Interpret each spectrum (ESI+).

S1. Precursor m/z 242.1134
164.0819:712 [C8H10N3O+ (loss of C2H6O3)]
210.0874:999 [C9H12N3O3+ (loss of CH4O)]
242.1139:412 [precursor]
Identity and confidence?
C10H16N3O4+; most likely C10H15N3O4 as [M+H]+. No structure assigned. Observed at 220 s.

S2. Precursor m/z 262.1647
85.0290:999 [C4H5O2+ (loss of C8H19NO3)]
86.0970:144 [C5H12N+ (loss of C7H12O5)]
87.1003:91
145.0495:174 [C6H9O4+ (loss of C6H15NO)]
262.1651:625 [precursor]
What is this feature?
acylcarnitine; CAR 5:0;O; C12H23NO5; [M+H]+. Observed at 128 s.

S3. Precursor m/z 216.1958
76.0764:325 [C3H10NO+ (loss of C9H16O)]
84.0814:60 [C5H10N+ (loss of C7H16O2)]
85.0653:64 [C5H9O+ (loss of C7H17NO)]
116.1073:749 [C6H14NO+ (loss of C6H12O)]
123.1170:35 [C9H15+ (loss of C3H11NO2)]
216.1958:999 [precursor]
Best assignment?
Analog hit: 4-Hydroxy-1-(2-hydroxyethyl)-2,2,6,6-tetramethylpiperidine | CC1(C)CC(O)CC(C)(C)N1CCO | [M+H]+ | delta +14.0157 | +CH2. That gives C12H25NO2 ([M+H]+). Likely change: one more CH2 (methylated form or homolog). The scaffold is a hypothesis. Observed at 152 s.

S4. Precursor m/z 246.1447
70.0294:78 [C3H4NO+ (loss of C7H16N2O3)]
85.0403:143 [C3H5N2O+ (loss of C7H15NO3)]
86.0970:466 [C5H12N+ (loss of C5H8N2O4)]
87.0559:641 [C3H7N2O+ (loss of C7H13NO3)]
98.0241:151 [C4H4NO2+ (loss of C6H16N2O2)]
110.0240:466 [C5H4NO2+ (loss of C5H16N2O2)]
113.1077:264 [C6H13N2+ (loss of C4H7NO4)]
123.0441:63 [C7H7O2+ (loss of C3H13N3O2)]
124.0395:190 [C6H6NO2+ (loss of C4H14N2O2)]
129.0547:263 [C6H9O3+ (loss of C4H11N3O)]
132.1021:212 [C6H14NO2+ (loss of C4H6N2O2)]
138.0916:50 [C8H12NO+ (loss of C2H8N2O3)]
141.1023:860 [C7H13N2O+ (loss of C3H7NO3)]
155.1178:112 [C8H15N2O+ (loss of C2H5NO3)]
166.0864:999 [C9H12NO2+ (loss of CH8N2O2)]
169.0974:85 [C8H13N2O2+ (loss of C2H7NO2)]
183.1132:126 [C9H15N2O2+ (loss of CH5NO2)]
187.1078:546 [C8H15N2O3+ (loss of C2H5NO)]
200.1395:273 [C9H18N3O2+ (loss of CH2O2)]
211.1072:90
212.0918:886
228.1341:45 [C10H18N3O3+ (loss of H2O)]
229.1183:408 [C10H17N2O4+ (loss of NH3)]
246.1448:91 [precursor]
What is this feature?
C10H20N3O4+; most likely C10H19N3O4 as [M+H]+. No structure assigned. Observed at 196 s.
Ranked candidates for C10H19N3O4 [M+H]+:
  Asparaginyl-Isoleucine, CCC(C)C(NC(=O)C(N)CC(N)=O)C(=O)O: 0.18
  Asn-Leu, CC(C)CC(NC(=O)C(N)CC(N)=O)C(=O)O: 0.04
  other: 0.78

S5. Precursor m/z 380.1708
139.0727:999
171.0990:406
210.0796:117 [C10H13ClN3+ (loss of C5H10N6O)]
Identity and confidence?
C15H23ClN9O+ fits the precursor and fragments; [M+H]+ of C15H22ClN9O. Structure not assigned. Observed at 108 s.

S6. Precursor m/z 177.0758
71.0498:336 [C4H7O+ (loss of C3H6O4)]
79.0548:67 [C6H7+ (loss of CH6O5)]
81.0341:97 [C5H5O+ (loss of C2H8O4)]
83.0497:183 [C5H7O+ (loss of C2H6O4)]
85.0292:86 [C4H5O2+ (loss of C3H8O3)]
86.0606:225
87.0639:297
93.0701:54
99.0445:999 [C5H7O2+ (loss of C2H6O3)]
103.0395:67 [C4H7O3+ (loss of C3H6O2)]
107.0860:45
113.0602:157 [C6H9O2+ (loss of CH2O2 + H2O)]
117.0549:117 [C5H9O3+ (loss of C2H4O2)]
127.0392:72 [C6H7O3+ (loss of CH6O2)]
131.0701:173 [C6H11O3+ (loss of CH2O2)]
133.0762:62
136.0622:63
141.0550:88 [C7H9O3+ (loss of 2 H2O)]
141.0741:59
145.0498:149 [C6H9O4+ (loss of CH4O)]
146.9613:43
153.9365:47
159.0504:72
159.0654:221 [C7H11O4+ (loss of H2O)]
159.0787:41
Best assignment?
C7H13O5+; most likely C7H12O5 as [M+H]+. No structure assigned. Observed at 143 s.

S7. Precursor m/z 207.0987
70.0658:16 [C4H8N+ (loss of C4H3N5O)]
81.0340:20
85.0514:16
122.0715:12 [C6H8N3+ (loss of C2H3N3O)]
123.0667:16 [C5H7N4+ (loss of C3H4N2O)]
127.0727:17
137.0824:28 [C6H9N4+ (loss of C2H2N2O)]
139.0728:25
140.0818:25 [C6H10N3O+ (loss of C2HN3)]
147.0667:40 [C7H7N4+ (loss of CH4N2O)]
165.0770:153 [C7H9N4O+ (loss of CH2N2)]
165.0889:45 [C6H9N6+ (loss of C2H2O)]
179.1040:303 [C7H11N6+ (loss of CO)]
189.0882:79 [C8H9N6+ (loss of H2O)]
190.0721:18 [C8H8N5O+ (loss of NH3)]
207.0987:999 [precursor]
What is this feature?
C8H11N6O+; most likely C8H10N6O as [M+H]+. No structure assigned. Observed at 125 s.

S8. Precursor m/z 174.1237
71.0611:115 [C3H7N2+ (loss of C4H9NO2)]
86.0606:70 [C4H8NO+ (loss of C3H8N2O)]
87.0446:218 [C4H7O2+ (loss of C3H9N3)]
88.0875:35 [C3H10N3+ (loss of C4H6O2)]
104.0710:69 [C4H10NO2+ (loss of C3H6N2)]
115.0756:149 [C6H11O2+ (loss of CH5N3)]
128.0708:22 [C6H10NO2+ (loss of CH6N2)]
128.1072:10
156.1134:9 [C7H14N3O+ (loss of H2O)]
174.1238:999 [precursor]
Best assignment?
C7H16N3O2+; most likely C7H15N3O2 as [M+H]+. No structure assigned. Class: Carboxylic acids and derivatives. Observed at 107 s.
Ranked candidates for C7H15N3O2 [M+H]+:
  CN=C(NC)NCCCC(=O)O (in silico): 0.16
  other: 0.84

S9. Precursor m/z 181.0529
85.0290:149 [C4H5O2+ (loss of C2H8O2S)]
89.0238:65 [C3H5O3+ (loss of C3H8OS)]
99.0444:46 [C5H7O2+ (loss of CH6O2S)]
117.0548:999 [C5H9O3+ (loss of CH4OS)]
121.0320:256 [C4H9O2S+ (loss of C2H4O2)]
181.0527:42 [precursor]
What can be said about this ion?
Tentative composition C6H13O4S+. Observed at 163 s.
Ranked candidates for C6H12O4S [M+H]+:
  C[S+]([O-])CCC(O)CC(=O)O (in silico): 0.11
  methyl 2-hydroxy-4-methylsulfinylbutanoate, COC(=O)C(O)CCS(C)=O: 0.06
  other: 0.83

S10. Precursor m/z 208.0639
74.0244:79 [C2H4NO2+ (loss of C5H10O2S)]
86.0606:196 [C4H8NO+ (loss of C3H6O3S)]
98.0605:615 [C5H8NO+ (loss of C2H6O3S)]
144.0656:999 [C6H10NO3+ (loss of CH4OS)]
144.1019:332 [C7H14NO2+ (loss of O2S)]
149.0268:278 [C5H9O3S+ (loss of C2H5NO)]
166.0529:74 [C5H12NO3S+ (loss of C2H2O)]
Best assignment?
C7H14NO4S+; most likely C7H13NO4S as [M+H]+. No structure assigned. Class: Carboxylic acids and derivatives. Observed at 128 s.
Ranked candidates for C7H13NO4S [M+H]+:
  N-Acetylmethionine sulfoxide, CC(=O)NC(CCS(C)=O)C(=O)O: 0.49
  other: 0.51

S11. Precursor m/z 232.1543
85.0290:999 [C4H5O2+ (loss of C7H17NO2)]
173.0810:137 [C8H13O4+ (loss of C3H9N)]
232.1544:312 [precursor]
What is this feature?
Composition C11H22NO4+; not identified further. Observed at 222 s.

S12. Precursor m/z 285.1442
127.0729:40
138.0552:49 [C7H8NO2+ (loss of C6H13NO3)]
139.0726:38 [C3H11N2O4+ (loss of C10H10O)]
149.0707:20 [C8H9N2O+ (loss of C5H12O4)]
195.1125:22 [C10H15N2O2+ (loss of C3H6O3)]
197.0922:492 [C9H13N2O3+ (loss of C4H8O2)]
226.1313:154 [C11H18N2O3+•]
241.0818:249 [C10H13N2O5+ (loss of C3H8)]
270.1215:150 [C12H18N2O5+•]
285.1444:999 [precursor]
Best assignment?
[M+H]+ of C13H20N2O5: Palythene, CC=CNC1=C(OC)C(=NCC(=O)O)CC(O)(CO)C1. Observed at 234 s.
Ranked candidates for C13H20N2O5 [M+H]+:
  Palythene, CC=CNC1=C(OC)C(=NCC(=O)O)CC(O)(CO)C1: 0.96
  other: 0.04

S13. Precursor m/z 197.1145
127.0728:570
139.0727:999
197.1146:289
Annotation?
C7H13N6O+; most likely C7H12N6O as [M+H]+. No structure assigned. Observed at 124 s.
Ranked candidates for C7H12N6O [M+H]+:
  CC(=O)CCNc1nc(N)nc(N)n1 (in silico): 0.19
  2-N-(prop-2-enoxymethyl)-1,3,5-triazine-2,4,6-triamine, C=CCOCNc1nc(N)nc(N)n1: 0.14
  other: 0.67

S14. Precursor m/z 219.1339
86.0970:999 [C5H12N+ (loss of C4H7NO4)]
87.0558:74 [C3H7N2O+ (loss of C6H12O3)]
127.0391:70
128.1071:103
132.1020:695 [C6H14NO2+ (loss of C3H5NO2)]
173.1286:713 [C8H17N2O2+ (loss of CH2O2)]
201.1234:88 [C9H17N2O3+ (loss of H2O)]
219.1333:164 [precursor]
Annotation?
Level 3: C9H18N2O4 | [M+H]+ | Serylleucine or isomer | CC(C)CC(NC(=O)C(N)CO)C(=O)O. Observed at 170 s.

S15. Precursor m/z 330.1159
83.0110:101 [C2H4NaO2+]
113.0211:143 [C3H6NaO3+]
118.0865:158 [C5H12NO2+]
127.0730:95 [C5H12NaO2+]
138.0552:82 [C7H8NO2+ (loss of C5H13NaO6)]
139.0980:77
144.0657:26 [C6H10NO3+ (loss of C6H11NaO5)]
148.0368:45 [C6H7NNaO2+ (loss of C6H14O6)]
181.1086:252
208.0581:512 [C8H11NNaO4+ (loss of C4H10O4)]
226.0689:100 [C8H13NNaO5+ (loss of C4H8O3)]
258.0946:140 [C9H17NNaO6+ (loss of C3H4O2)]
298.0896:539 [C11H17NNaO7+ (loss of CH4O)]
330.1161:999 [precursor]
Best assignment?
C12H21NNaO8+; most likely C12H21NO8 as [M+Na]+. No structure assigned. Observed at 153 s.
Ranked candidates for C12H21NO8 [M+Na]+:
  COC1OC(CO)C(O)C(OC(C)C(=O)O)C1NC(C)=O: 0.49
  other: 0.51

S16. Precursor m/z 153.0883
74.9315:17
75.0267:27
85.0515:164
86.0719:14 [C3H8N3+ (loss of C2HN3)]
93.0372:131
94.0405:16
107.0859:11
110.0350:8
110.0466:36
110.0602:7
111.0669:170 [C4H7N4+ (loss of CH2N2)]
126.0773:9
135.0556:13
135.0917:14
153.0884:999 [precursor]
Annotation?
Composition C5H9N6+; not identified further. Observed at 111 s.
Ranked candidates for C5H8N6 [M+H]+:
  6-(ethylideneamino)-1,3,5-triazine-2,4-diamine, CC=Nc1nc(N)nc(N)n1: 0.07
  6-(aziridin-1-yl)-1,3,5-triazine-2,4-diamine, Nc1nc(N)nc(N2CC2)n1: 0.06
  4-imino-7,8-dihydro-6H-imidazo[1,2-a][1,3,5]triazin-2-amine, N=c1nc(N)nc2n1CCN2: 0.05
  other: 0.82

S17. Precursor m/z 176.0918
70.0658:114 [C4H8N+ (loss of C3H6O4)]
71.0499:105 [C4H7O+ (loss of C3H7NO3)]
84.0450:56 [C4H6NO+ (loss of C3H8O3)]
86.0606:999 [C4H8NO+ (loss of C3H6O3)]
87.0446:66 [C4H7O2+ (loss of C3H7NO2)]
88.0763:73 [C4H10NO+ (loss of C3H4O3)]
104.0711:49 [C4H10NO2+ (loss of C3H4O2)]
116.0709:87 [C5H10NO2+ (loss of C2H4O2)]
130.0653:130
130.0863:145 [C6H12NO2+ (loss of CH2O2)]
134.0812:53 [C5H12NO3+ (loss of C2H2O)]
140.0707:153 [C7H10NO2+ (loss of 2 H2O)]
158.0815:50 [C7H12NO3+ (loss of H2O)]
Best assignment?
C7H14NO4+; most likely C7H13NO4 as [M+H]+. No structure assigned. Class: Carboxylic acids and derivatives. Observed at 159 s.
Ranked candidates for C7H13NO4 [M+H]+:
  4-(3-hydroxypropanoylamino)butanoic acid, O=C(O)CCCNC(=O)CCO: 0.35
  CC(O)C(=O)NCCCC(=O)O (in silico): 0.06
  other: 0.59

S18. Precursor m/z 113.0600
70.0295:281
71.0499:344 [C4H7O+ (loss of C2H2O)]
83.0498:279 [C5H7O+ (loss of CH2O)]
85.0290:999 [C4H5O2+ (loss of C2H4)]
85.0654:142 [C5H9O+ (loss of CO)]
95.0133:147
95.0497:405 [C6H7O+ (loss of H2O)]
96.0085:182
113.0600:774 [precursor]
What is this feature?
Composition C6H9O2+; not identified further. Observed at 164 s.

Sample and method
Species named by the depositors: Streptomyces
Acquired on: Q Exactive
Study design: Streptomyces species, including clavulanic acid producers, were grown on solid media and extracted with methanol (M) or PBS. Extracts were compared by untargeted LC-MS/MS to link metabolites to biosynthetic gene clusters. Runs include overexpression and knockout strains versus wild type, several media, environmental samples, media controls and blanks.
Extract: methanol
Project: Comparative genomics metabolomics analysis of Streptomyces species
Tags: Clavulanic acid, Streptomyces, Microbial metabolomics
